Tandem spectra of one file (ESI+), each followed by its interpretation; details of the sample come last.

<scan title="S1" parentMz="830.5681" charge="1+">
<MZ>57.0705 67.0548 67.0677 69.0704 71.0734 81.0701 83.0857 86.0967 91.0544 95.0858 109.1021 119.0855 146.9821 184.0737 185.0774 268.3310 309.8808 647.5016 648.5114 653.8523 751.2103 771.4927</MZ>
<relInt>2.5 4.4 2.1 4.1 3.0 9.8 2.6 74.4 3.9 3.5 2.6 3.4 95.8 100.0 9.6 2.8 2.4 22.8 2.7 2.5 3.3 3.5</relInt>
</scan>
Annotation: Composition C46H82NNaO8P+; not identified further. Likely class: Glycerophospholipids. (p = 0.92). Retention 8.8 min.
Peak formulas, by exact mass: 146.9821: C2H5NaO4P+; 86.0967: C5H12N+; 81.0701: C6H9+; 69.0704: C5H9+; 67.0548: C5H7+

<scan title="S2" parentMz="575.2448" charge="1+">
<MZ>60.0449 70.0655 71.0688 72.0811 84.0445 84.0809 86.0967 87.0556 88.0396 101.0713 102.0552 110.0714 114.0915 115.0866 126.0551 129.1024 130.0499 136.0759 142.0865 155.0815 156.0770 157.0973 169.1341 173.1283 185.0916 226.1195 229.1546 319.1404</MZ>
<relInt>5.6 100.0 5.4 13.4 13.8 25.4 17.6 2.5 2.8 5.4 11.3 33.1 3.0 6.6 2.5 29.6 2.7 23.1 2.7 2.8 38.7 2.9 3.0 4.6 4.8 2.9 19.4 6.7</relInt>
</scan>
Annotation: Ion C26H35N6O9+, likely [M+H]+ of C26H34N6O9; structure open. Likely class: Polypeptides. (p = 0.95). Retention 2.1 min.
Ranked candidates for C26H34N6O9 [M+H]+: CC(=O)NC(C(=O)NC(CC(=O)O)C(=O)NC(Cc1ccc(O)cc1)C(=O)NC(Cc1cnc[nH]1)C(=O)O)C(C)C (in silico), p=11%; not listed, p=89%
Peak formulas, by exact mass: 229.1546: C11H21N2O3+; 185.0916: C8H13N2O3+; 173.1283: C8H17N2O2+; 156.0770: C6H10N3O2+; 136.0759: C8H10NO+; 129.1024: C6H13N2O+; 115.0866: C5H11N2O+; 110.0714: C5H8N3+; 102.0552: C4H8NO2+; 101.0713: C4H9N2O+; 86.0967: C5H12N+; 84.0809: C5H10N+; 84.0445: C4H6NO+; 72.0811: C4H10N+; 70.0655: C4H8N+; 60.0449: C2H6NO+

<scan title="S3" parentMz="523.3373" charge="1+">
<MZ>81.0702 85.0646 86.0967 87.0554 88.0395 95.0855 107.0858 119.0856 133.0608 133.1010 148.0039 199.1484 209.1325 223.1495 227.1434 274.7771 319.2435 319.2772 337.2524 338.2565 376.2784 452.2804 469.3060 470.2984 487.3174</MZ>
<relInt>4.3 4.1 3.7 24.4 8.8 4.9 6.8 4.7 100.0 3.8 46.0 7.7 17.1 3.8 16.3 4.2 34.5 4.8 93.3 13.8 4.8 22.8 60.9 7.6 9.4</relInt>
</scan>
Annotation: Tentative: Asn-CA (C28H46N2O7, [M+H]+), C(CC(C)C1CCC2C3C(O)CC4CC(O)CCC4(C)C3CC(O)C12C)C(=O)NC(CC(N)=O)C(=O)O, or a close isomer. Retention 4.3 min.
Peak formulas, by exact mass: 487.3174: C28H43N2O5+ (loss of 2 H2O); 469.3060: C28H41N2O4+ (loss of 3 H2O); 452.2804: C28H38NO4+ (loss of H9NO3); 227.1434: C16H19O+; 223.1495: C17H19+; 209.1325: C16H17+; 199.1484: C15H19+; 133.1010: C10H13+; 133.0608: C4H9N2O3+; 119.0856: C9H11+; 107.0858: C8H11+; 95.0855: C7H11+; 88.0395: C3H6NO2+; 87.0554: C3H7N2O+; 81.0702: C6H9+

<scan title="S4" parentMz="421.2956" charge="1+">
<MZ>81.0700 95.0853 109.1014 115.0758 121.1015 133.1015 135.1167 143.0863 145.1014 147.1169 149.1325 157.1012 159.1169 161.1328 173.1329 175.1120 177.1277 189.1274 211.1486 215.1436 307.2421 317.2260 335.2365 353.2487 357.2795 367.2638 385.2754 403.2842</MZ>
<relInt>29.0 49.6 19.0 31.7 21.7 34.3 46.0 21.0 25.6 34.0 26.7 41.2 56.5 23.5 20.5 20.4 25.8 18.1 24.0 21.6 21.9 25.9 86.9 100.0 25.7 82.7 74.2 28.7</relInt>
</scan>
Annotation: Ion C25H41O5+, likely [M+H]+ of C25H40O5; structure open. Likely class: Steroids and steroid derivatives. (p = 0.96). Retention 5.9 min.
Ranked candidates for C25H40O5 [M+H]+: COC(=O)CCC(C)C1CCC2C3C(=O)C(O)C4CC(O)CCC4(C)C3CCC12C (in silico), p=9%; COC(=O)CCC(C)C1CCC2C3OC(=O)CC4CC(O)CCC4(C)C3CCC12C, p=8%; COC(=O)CCC(C)C1CCC2C3C(CCC12C)C1(C)CCC(O)CC1(O)C3C=O, p=5%; COC(=O)CCC(C)C1CCC2C3CCC4CC(O)CCC4(C)C3C(O)C(=O)C12C, p=3%; COC(=O)CCC(C)C1CCC2C3CC(=O)OC4CC(O)CCC4(C)C3CCC12C, p=3%; not listed, p=72%
Peak formulas, by exact mass: 403.2842: C25H39O4+ (loss of H2O); 385.2754: C25H37O3+ (loss of 2 H2O); 367.2638: C25H35O2+ (loss of 3 H2O); 357.2795: C24H37O2+ (loss of CH2O2 + H2O); 353.2487: C24H33O2+ (loss of CH8O3); 335.2365: C24H31O+ (loss of CH10O4); 317.2260: C24H29+; 307.2421: C23H31+; 215.1436: C15H19O+; 211.1486: C16H19+; 189.1274: C13H17O+; 177.1277: C12H17O+; 175.1120: C12H15O+; 173.1329: C13H17+; 161.1328: C12H17+; 159.1169: C12H15+; 157.1012: C12H13+; 149.1325: C11H17+; 147.1169: C11H15+; 145.1014: C11H13+; 143.0863: C11H11+; 135.1167: C10H15+; 133.1015: C10H13+; 121.1015: C9H13+; 115.0758: C6H11O2+; 109.1014: C8H13+; 95.0853: C7H11+; 81.0700: C6H9+

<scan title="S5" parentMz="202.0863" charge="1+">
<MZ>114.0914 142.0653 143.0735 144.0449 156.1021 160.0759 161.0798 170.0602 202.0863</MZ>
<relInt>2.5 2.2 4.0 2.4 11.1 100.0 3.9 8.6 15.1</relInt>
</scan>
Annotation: Composition C12H12NO2+; not identified further. Likely class: Indoles and derivatives. (p = 1.00). Retention 2.5 min.
Peak formulas, by exact mass: 202.0863: precursor; 170.0602: C11H8NO+ (loss of CH4O); 160.0759: C10H10NO+ (loss of C2H2O)

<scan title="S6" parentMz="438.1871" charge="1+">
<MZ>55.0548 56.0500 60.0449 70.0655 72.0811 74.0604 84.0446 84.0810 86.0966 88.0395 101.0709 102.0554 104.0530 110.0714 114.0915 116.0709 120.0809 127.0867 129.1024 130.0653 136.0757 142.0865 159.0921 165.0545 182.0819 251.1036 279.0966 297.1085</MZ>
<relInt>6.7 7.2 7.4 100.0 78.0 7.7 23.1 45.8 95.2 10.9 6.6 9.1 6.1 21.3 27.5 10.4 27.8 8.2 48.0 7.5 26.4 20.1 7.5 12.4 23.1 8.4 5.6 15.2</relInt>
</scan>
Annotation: Ion C20H28N3O8+, likely [M+H]+ of C20H27N3O8; structure open. (p = 0.95). Retention 2.7 min.
Ranked candidates for C20H27N3O8 [M+H]+: CC(=O)NC(C(=O)NC(CC(=O)O)C(=O)NC(Cc1ccc(O)cc1)C(=O)O)C(C)C (in silico), p=21%; not listed, p=79%
Peak formulas, by exact mass: 297.1085: C13H17N2O6+; 279.0966: C13H15N2O5+; 251.1036: C12H15N2O4+; 182.0819: C9H12NO3+; 165.0545: C9H9O3+; 159.0921: C10H11N2+; 142.0865: C7H12NO2+; 136.0757: C8H10NO+; 130.0653: C9H8N+; 129.1024: C6H13N2O+; 127.0867: C6H11N2O+; 120.0809: C8H10N+; 116.0709: C5H10NO2+; 114.0915: C6H12NO+; 110.0714: C5H8N3+; 102.0554: C4H8NO2+; 101.0709: C4H9N2O+; 88.0395: C3H6NO2+; 86.0966: C5H12N+; 84.0810: C5H10N+; 84.0446: C4H6NO+; 74.0604: C3H8NO+; 72.0811: C4H10N+; 70.0655: C4H8N+; 60.0449: C2H6NO+; 56.0500: C3H6N+; 55.0548: C4H7+

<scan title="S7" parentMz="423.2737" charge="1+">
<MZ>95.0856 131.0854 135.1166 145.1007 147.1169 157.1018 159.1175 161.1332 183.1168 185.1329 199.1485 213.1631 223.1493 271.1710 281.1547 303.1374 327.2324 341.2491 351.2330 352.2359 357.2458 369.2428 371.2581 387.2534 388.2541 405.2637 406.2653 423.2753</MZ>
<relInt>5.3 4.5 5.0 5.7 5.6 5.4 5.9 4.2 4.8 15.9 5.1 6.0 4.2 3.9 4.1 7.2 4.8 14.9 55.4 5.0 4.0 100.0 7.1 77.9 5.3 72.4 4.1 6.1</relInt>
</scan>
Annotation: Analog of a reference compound (CC(CCC(=O)O)C1CCC2C3C(=O)C(=O)C4CC(O)CCC4(C)C3CCC12C); mass difference +18.0106, +H2O. That gives C24H39O6+. Treat the relationship as a lead only. Retention 4.3 min.
Peak formulas, by exact mass: 423.2753: precursor; 405.2637: C24H37O5+ (loss of H2O); 387.2534: C24H35O4+ (loss of 2 H2O); 369.2428: C24H33O3+ (loss of 3 H2O); 351.2330: C24H31O2+ (loss of H8O4); 341.2491: C23H33O2+ (loss of CH6O4)

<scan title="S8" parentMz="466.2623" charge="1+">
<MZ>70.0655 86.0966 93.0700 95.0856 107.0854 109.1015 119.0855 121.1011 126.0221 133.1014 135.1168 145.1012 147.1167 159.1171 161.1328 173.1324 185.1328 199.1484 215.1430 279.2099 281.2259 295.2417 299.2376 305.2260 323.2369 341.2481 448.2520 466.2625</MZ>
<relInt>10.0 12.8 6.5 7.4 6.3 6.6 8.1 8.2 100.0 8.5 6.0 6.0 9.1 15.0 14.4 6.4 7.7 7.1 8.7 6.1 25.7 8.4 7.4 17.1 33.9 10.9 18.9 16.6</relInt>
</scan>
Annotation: Level 3: related to the [M+H-2H2O]+ ion of taurohyocholic acid, CC(CCC(=O)NCCS(=O)(=O)O)C1CCC2C3C(O)C(O)C4CC(O)CCC4(C)C3CCC12C, with -CH2 (-14.0157 Da). Ion formula C25H40NO5S+. The scaffold is a hypothesis. Retention 3.4 min.
Peak formulas, by exact mass: 466.2625: precursor; 448.2520: C25H38NO4S+ (loss of H2O); 341.2481: C23H33O2+; 323.2369: C23H31O+; 305.2260: C23H29+; 295.2417: C22H31+; 199.1484: C15H19+; 185.1328: C14H17+; 173.1324: C13H17+; 161.1328: C12H17+; 159.1171: C12H15+; 147.1167: C11H15+; 145.1012: C11H13+; 135.1168: C10H15+; 133.1014: C10H13+; 126.0221: C2H8NO3S+; 121.1011: C9H13+; 119.0855: C9H11+; 109.1015: C8H13+; 107.0854: C8H11+; 95.0856: C7H11+; 93.0700: C7H9+

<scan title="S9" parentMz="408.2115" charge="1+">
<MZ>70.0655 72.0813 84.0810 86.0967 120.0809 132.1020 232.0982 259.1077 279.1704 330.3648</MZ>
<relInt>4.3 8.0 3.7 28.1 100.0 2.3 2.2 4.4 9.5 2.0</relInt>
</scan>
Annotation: Ion C20H30N3O6+, likely [M+H]+ of C20H29N3O6; structure open. Likely class: Carboxylic acids and derivatives. (p = 0.98). Retention 3.5 min.
Peak formulas, by exact mass: 279.1704: C15H23N2O3+; 259.1077: C14H15N2O3+; 120.0809: C8H10N+; 86.0967: C5H12N+; 72.0813: C4H10N+; 70.0655: C4H8N+

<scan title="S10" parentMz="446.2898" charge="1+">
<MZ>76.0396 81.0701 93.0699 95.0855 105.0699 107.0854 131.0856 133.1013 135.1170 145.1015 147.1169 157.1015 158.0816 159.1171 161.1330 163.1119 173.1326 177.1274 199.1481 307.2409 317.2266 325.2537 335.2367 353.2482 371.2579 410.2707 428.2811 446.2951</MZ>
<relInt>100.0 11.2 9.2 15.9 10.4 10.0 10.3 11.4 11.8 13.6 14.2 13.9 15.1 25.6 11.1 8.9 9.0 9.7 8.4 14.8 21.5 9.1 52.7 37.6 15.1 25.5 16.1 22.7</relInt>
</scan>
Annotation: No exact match. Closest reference: glycohyocholic acid, CC(CCC(=O)NCC(=O)O)C1CCC2C3C(O)C(O)C4CC(O)CCC4(C)C3CCC12C ([M+H-H2O]+ 448.3057), shifted by -2.0157 (-H2). Ion formula C26H40NO5+. Retention 4.3 min.
Peak formulas, by exact mass: 446.2951: precursor; 428.2811: C26H38NO4+ (loss of H2O); 410.2707: C26H36NO3+ (loss of 2 H2O); 371.2579: C24H35O3+ (loss of C2H5NO2); 353.2482: C24H33O2+ (loss of C2H7NO3); 335.2367: C24H31O+; 317.2266: C24H29+; 307.2409: C23H31+; 199.1481: C15H19+; 177.1274: C12H17O+; 173.1326: C13H17+; 163.1119: C11H15O+; 161.1330: C12H17+; 159.1171: C12H15+; 158.0816: C7H12NO3+; 157.1015: C12H13+; 147.1169: C11H15+; 145.1015: C11H13+; 135.1170: C10H15+; 133.1013: C10H13+; 131.0856: C10H11+; 107.0854: C8H11+; 105.0699: C8H9+; 95.0855: C7H11+; 93.0699: C7H9+; 81.0701: C6H9+; 76.0396: C2H6NO2+

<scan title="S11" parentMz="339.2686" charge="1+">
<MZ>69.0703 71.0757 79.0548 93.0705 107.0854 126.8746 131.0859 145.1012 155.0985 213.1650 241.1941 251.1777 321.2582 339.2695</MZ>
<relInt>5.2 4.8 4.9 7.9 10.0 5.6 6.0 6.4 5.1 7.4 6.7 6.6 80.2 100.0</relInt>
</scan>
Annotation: Composition C24H35O+; not identified further. (p = 0.93). Retention 5.7 min.
Peak formulas, by exact mass: 339.2695: precursor; 321.2582: C24H33+ (loss of H2O); 213.1650: C16H21+; 145.1012: C11H13+; 131.0859: C10H11+; 107.0854: C8H11+; 93.0705: C7H9+; 79.0548: C6H7+; 69.0703: C5H9+

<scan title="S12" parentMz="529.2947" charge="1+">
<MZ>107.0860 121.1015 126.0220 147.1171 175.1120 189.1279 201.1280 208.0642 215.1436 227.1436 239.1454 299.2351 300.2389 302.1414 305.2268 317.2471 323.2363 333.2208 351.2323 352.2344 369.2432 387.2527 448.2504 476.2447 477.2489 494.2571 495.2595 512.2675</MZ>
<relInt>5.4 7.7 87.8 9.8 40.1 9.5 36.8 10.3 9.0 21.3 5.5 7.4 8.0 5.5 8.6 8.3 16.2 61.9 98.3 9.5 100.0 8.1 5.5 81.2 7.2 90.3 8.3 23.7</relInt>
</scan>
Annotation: Ion C26H45N2O7S+, likely [M+NH4]+ of C26H41NO7S; structure open. Likely class: Steroids and steroid derivatives. (p = 0.93). Retention 4.3 min.
Peak formulas, by exact mass: 512.2675: C26H42NO7S+ (loss of NH3); 494.2571: C26H40NO6S+ (loss of H2O + NH3); 476.2447: C26H38NO5S+ (loss of 2 H2O + NH3); 448.2504: C25H38NO4S+ (loss of CH7NO3); 387.2527: C24H35O4+; 317.2471: C21H33O2+; 302.1414: C14H24NO4S+; 227.1436: C16H19O+; 215.1436: C15H19O+; 208.0642: C7H14NO4S+; 201.1280: C14H17O+; 189.1279: C13H17O+; 175.1120: C12H15O+; 147.1171: C11H15+; 126.0220: C2H8NO3S+; 121.1015: C9H13+; 107.0860: C8H11+

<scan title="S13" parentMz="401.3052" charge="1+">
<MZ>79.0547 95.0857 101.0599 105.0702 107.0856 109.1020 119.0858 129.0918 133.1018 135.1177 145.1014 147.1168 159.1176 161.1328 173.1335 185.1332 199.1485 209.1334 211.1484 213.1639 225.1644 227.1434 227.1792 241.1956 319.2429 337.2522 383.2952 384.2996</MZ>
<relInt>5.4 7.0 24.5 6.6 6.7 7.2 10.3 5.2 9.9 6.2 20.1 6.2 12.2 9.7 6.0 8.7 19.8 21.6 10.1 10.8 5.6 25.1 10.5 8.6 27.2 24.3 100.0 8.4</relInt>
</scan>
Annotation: Composition C26H41O3+; not identified further. Likely class: Steroids and steroid derivatives. (p = 1.00). Retention 6.0 min.
Peak formulas, by exact mass: 383.2952: C26H39O2+ (loss of H2O); 337.2522: C24H33O+ (loss of C2H8O2); 319.2429: C24H31+ (loss of C2H10O3); 241.1956: C18H25+; 227.1792: C17H23+; 227.1434: C16H19O+; 225.1644: C17H21+; 213.1639: C16H21+; 211.1484: C16H19+; 209.1334: C16H17+; 199.1485: C15H19+; 185.1332: C14H17+; 173.1335: C13H17+; 161.1328: C12H17+; 159.1176: C12H15+; 147.1168: C11H15+; 145.1014: C11H13+; 135.1177: C10H15+; 133.1018: C10H13+; 129.0918: C7H13O2+; 119.0858: C9H11+; 109.1020: C8H13+; 107.0856: C8H11+; 105.0702: C8H9+; 101.0599: C5H9O2+; 95.0857: C7H11+; 79.0547: C6H7+

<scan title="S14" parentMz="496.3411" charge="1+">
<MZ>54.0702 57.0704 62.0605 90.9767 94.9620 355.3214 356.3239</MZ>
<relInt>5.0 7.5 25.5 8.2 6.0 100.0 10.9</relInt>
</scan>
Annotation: Fragments are those of a lysophosphatidylethanolamine. Mass fits LPE 19:0, C24H50NO7P, as [M+H]+. Branching and the place of the chain on the backbone are not determined. Retention 7.1 min.
Peak formulas, by exact mass: 355.3214: C22H43O3+; 62.0605: C2H8NO+; 57.0704: C4H9+

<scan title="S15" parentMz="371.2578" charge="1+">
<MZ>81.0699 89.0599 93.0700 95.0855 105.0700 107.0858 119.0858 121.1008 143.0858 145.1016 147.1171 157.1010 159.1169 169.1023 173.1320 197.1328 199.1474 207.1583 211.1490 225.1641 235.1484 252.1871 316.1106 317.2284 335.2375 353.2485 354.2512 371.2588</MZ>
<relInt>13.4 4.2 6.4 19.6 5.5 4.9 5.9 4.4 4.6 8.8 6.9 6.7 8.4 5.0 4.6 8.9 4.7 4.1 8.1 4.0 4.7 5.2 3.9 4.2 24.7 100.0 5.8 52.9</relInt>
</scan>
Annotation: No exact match. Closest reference: 12-Ketolithocholic acid, CC(CCC(=O)O)C1CCC2C3CCC4CC(O)CCC4(C)C3CC(=O)C12C ([M+H-H2O]+ 373.2737), shifted by -2.0157 (-H2). Ion formula C24H35O3+. Treat the relationship as a lead only. Retention 4.0 min.
Peak formulas, by exact mass: 371.2588: precursor; 353.2485: C24H33O2+ (loss of H2O); 335.2375: C24H31O+ (loss of 2 H2O); 225.1641: C17H21+; 211.1490: C16H19+; 199.1474: C15H19+; 197.1328: C15H17+; 173.1320: C13H17+; 159.1169: C12H15+; 157.1010: C12H13+; 147.1171: C11H15+; 145.1016: C11H13+; 143.0858: C11H11+; 121.1008: C9H13+; 119.0858: C9H11+; 107.0858: C8H11+; 105.0700: C8H9+; 95.0855: C7H11+; 93.0700: C7H9+; 81.0699: C6H9+

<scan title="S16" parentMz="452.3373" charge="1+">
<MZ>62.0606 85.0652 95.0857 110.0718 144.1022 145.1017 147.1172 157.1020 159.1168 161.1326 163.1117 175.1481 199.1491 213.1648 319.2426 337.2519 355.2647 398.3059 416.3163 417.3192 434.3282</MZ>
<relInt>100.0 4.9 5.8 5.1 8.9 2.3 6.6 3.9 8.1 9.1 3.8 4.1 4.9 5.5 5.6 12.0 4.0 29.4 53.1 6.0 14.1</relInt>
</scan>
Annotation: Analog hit: Ala-aMCA | CC(NC(=O)CCC(C)C1CCC2C3C(O)C(O)C4CC(O)CCC4(C)C3CCC12C)C(=O)O | [M+H]+ | delta -27.9949 | -CO. Likely C26H45NO5, observed as [M+H]+. The formula is firmer than the structure. Retention 4.1 min.
Peak formulas, by exact mass: 434.3282: C26H44NO4+ (loss of H2O); 416.3163: C26H42NO3+ (loss of 2 H2O); 398.3059: C26H40NO2+ (loss of 3 H2O); 355.2647: C24H35O2+ (loss of C2H11NO3); 337.2519: C24H33O+; 319.2426: C24H31+; 213.1648: C16H21+; 199.1491: C15H19+; 175.1481: C13H19+; 163.1117: C11H15O+; 161.1326: C12H17+; 159.1168: C12H15+; 157.1020: C12H13+; 147.1172: C11H15+; 145.1017: C11H13+; 144.1022: C7H14NO2+; 95.0857: C7H11+; 85.0652: C5H9O+; 62.0606: C2H8NO+

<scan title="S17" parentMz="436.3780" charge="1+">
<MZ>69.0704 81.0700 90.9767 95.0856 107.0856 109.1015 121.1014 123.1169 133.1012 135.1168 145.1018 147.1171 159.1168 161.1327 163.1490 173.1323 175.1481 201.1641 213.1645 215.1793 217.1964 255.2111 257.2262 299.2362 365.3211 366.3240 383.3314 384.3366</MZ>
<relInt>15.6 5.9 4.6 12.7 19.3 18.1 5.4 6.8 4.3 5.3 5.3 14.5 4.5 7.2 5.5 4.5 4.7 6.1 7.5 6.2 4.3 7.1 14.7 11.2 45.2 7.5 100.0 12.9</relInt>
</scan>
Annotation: Composition C27H50NO3+; not identified further. Likely class: Steroids and steroid derivatives. (p = 1.00). Retention 5.3 min.
Ranked candidates for C27H46O3 [M+NH4]+: CC(C)=CCCC(C)C1CCC2C3C(O)CC4CC(O)CCC4(C)C3CC(O)C12C, p=16%; not listed, p=84%
Peak formulas, by exact mass: 383.3314: C27H43O+ (loss of 2 H2O + NH3); 365.3211: C27H41+ (loss of H9NO3); 217.1964: C16H25+; 215.1793: C16H23+; 213.1645: C16H21+; 201.1641: C15H21+; 175.1481: C13H19+; 173.1323: C13H17+; 163.1490: C12H19+; 161.1327: C12H17+; 159.1168: C12H15+; 147.1171: C11H15+; 145.1018: C11H13+; 135.1168: C10H15+; 133.1012: C10H13+; 123.1169: C9H15+; 121.1014: C9H13+; 109.1015: C8H13+; 107.0856: C8H11+; 95.0856: C7H11+; 81.0700: C6H9+; 69.0704: C5H9+

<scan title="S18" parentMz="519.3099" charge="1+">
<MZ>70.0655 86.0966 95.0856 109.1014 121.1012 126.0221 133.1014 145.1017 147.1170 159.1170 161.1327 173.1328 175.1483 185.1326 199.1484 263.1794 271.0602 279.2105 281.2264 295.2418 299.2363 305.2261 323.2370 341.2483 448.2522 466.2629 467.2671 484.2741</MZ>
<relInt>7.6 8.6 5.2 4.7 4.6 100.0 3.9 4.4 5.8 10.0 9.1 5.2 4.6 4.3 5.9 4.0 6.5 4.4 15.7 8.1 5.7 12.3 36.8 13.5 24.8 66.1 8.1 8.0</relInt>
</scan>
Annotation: Ion C25H47N2O7S+, likely [M+NH4]+ of C25H43NO7S; structure open. Likely class: Steroids and steroid derivatives. (p = 0.95). Retention 3.4 min.
Ranked candidates for C25H43NO7S [M+NH4]+: CC(CC(=O)NCCS(=O)(=O)O)C1CCC2C3C(O)CC4CC(O)CCC4(C)C3CC(O)C12C, p=16%; CC(CC(=O)NCCS(=O)(=O)O)C1CCC2C3C(O)C(O)C4CC(O)CCC4(C)C3CCC12C (in silico), p=12%; CC12CCC(O)CC1CC(O)C1C2CC(O)C2(C)C(CCCC(=O)NCCS(=O)(=O)O)CCC12, p=4%; not listed, p=68%
Peak formulas, by exact mass: 484.2741: C25H42NO6S+ (loss of H2O + NH3); 466.2629: C25H40NO5S+ (loss of 2 H2O + NH3); 448.2522: C25H38NO4S+ (loss of H9NO3); 341.2483: C23H33O2+; 295.2418: C22H31+; 281.2264: C21H29+; 199.1484: C15H19+; 185.1326: C14H17+; 175.1483: C13H19+; 173.1328: C13H17+; 161.1327: C12H17+; 159.1170: C12H15+; 147.1170: C11H15+; 145.1017: C11H13+; 126.0221: C2H8NO3S+; 121.1012: C9H13+; 109.1014: C8H13+; 95.0856: C7H11+; 86.0966: C5H12N+; 70.0655: C4H8N+

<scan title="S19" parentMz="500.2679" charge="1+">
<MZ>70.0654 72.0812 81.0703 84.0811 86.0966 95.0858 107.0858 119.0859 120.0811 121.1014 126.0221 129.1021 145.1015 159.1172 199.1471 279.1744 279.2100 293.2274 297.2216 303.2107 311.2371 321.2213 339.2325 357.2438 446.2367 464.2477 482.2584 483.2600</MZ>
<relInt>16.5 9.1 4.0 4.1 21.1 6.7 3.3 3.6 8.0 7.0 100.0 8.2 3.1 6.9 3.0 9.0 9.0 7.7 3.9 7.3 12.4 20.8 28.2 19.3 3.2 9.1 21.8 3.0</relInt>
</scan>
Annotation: Ion C25H42NO7S+, likely [M+H]+ of C25H41NO7S; structure open. Likely class: Steroids and steroid derivatives. (p = 0.73). Retention 3.5 min.
Ranked candidates for C25H41NO7S [M+H]+: CC(CC(=O)NCCS(=O)(=O)O)C1CCC2C3C(O)C(O)C4CC(=O)CCC4(C)C3CCC12C (in silico), p=13%; CC(CC(=O)NCCS(=O)(=O)O)C1CCC2C3CC(=O)C4(O)CC(O)CCC4(C)C3CCC12C (in silico), p=3%; not listed, p=84%
Peak formulas, by exact mass: 482.2584: C25H40NO6S+ (loss of H2O); 464.2477: C25H38NO5S+ (loss of 2 H2O); 357.2438: C23H33O3+; 339.2325: C23H31O2+; 321.2213: C23H29O+; 311.2371: C22H31O+; 303.2107: C23H27+; 293.2274: C22H29+; 159.1172: C12H15+; 126.0221: C2H8NO3S+; 121.1014: C9H13+; 120.0811: C8H10N+; 95.0858: C7H11+; 86.0966: C5H12N+; 84.0811: C5H10N+; 72.0812: C4H10N+; 70.0654: C4H8N+

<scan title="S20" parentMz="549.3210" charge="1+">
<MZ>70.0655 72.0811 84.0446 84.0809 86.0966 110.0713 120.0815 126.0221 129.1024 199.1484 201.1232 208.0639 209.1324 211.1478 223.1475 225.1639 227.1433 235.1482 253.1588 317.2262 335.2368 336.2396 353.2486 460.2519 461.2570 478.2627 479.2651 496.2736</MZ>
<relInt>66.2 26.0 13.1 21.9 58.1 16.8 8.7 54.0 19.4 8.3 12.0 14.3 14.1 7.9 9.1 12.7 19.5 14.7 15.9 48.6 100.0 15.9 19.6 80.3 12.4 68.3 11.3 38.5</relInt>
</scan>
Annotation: Composition C26H49N2O8S+; not identified further. Another ion of the same compound would help confirm this. (p = 0.94). Retention 3.3 min.
Peak formulas, by exact mass: 496.2736: C26H42NO6S+ (loss of 2 H2O + NH3); 478.2627: C26H40NO5S+ (loss of H9NO3); 460.2519: C26H38NO4S+ (loss of H11NO4); 317.2262: C16H33N2O2S+; 227.1433: C16H19O+; 225.1639: C17H21+; 211.1478: C16H19+; 208.0639: C7H14NO4S+; 201.1232: C9H17N2O3+; 199.1484: C15H19+; 129.1024: C6H13N2O+; 126.0221: C2H8NO3S+; 120.0815: C8H10N+; 86.0966: C5H12N+; 84.0809: C5H10N+; 84.0446: C4H6NO+; 72.0811: C4H10N+; 70.0655: C4H8N+

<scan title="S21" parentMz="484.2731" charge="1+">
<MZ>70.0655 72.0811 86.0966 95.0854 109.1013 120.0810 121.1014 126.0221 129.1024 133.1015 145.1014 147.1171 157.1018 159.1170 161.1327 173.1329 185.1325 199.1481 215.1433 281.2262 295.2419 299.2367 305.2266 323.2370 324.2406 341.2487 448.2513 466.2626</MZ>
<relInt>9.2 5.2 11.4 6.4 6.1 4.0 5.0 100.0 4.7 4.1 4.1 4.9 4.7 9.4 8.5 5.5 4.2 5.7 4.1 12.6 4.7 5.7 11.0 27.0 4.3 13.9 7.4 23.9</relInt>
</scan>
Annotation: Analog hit: taurohyocholic acid | CC(CCC(=O)NCCS(=O)(=O)O)C1CCC2C3C(O)C(O)C4CC(O)CCC4(C)C3CCC12C | [M+H-H2O]+ | delta -14.0157 | -CH2. That gives C25H42NO6S+. Treat the relationship as a lead only. Retention 3.4 min.
Peak formulas, by exact mass: 466.2626: C25H40NO5S+ (loss of H2O); 448.2513: C25H38NO4S+ (loss of 2 H2O); 341.2487: C23H33O2+; 323.2370: C23H31O+; 305.2266: C23H29+; 215.1433: C15H19O+; 199.1481: C15H19+; 185.1325: C14H17+; 173.1329: C13H17+; 161.1327: C12H17+; 159.1170: C12H15+; 147.1171: C11H15+; 145.1014: C11H13+; 133.1015: C10H13+; 126.0221: C2H8NO3S+; 121.1014: C9H13+; 109.1013: C8H13+; 95.0854: C7H11+

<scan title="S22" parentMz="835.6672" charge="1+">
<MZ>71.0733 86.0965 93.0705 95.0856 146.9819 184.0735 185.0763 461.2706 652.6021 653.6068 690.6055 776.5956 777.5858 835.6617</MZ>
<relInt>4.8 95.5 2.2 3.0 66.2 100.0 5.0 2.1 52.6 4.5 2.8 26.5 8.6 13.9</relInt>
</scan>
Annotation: Composition C47H93N2NaO6P+; not identified further. Likely class: Sphingolipids. (p = 0.92). Retention 9.1 min.
Peak formulas, by exact mass: 835.6617: precursor; 777.5858: C43H83N2NaO6P+ (loss of C4H10); 776.5956: C44H84NNaO6P+ (loss of C3H9N); 146.9819: C2H5NaO4P+; 86.0965: C5H12N+
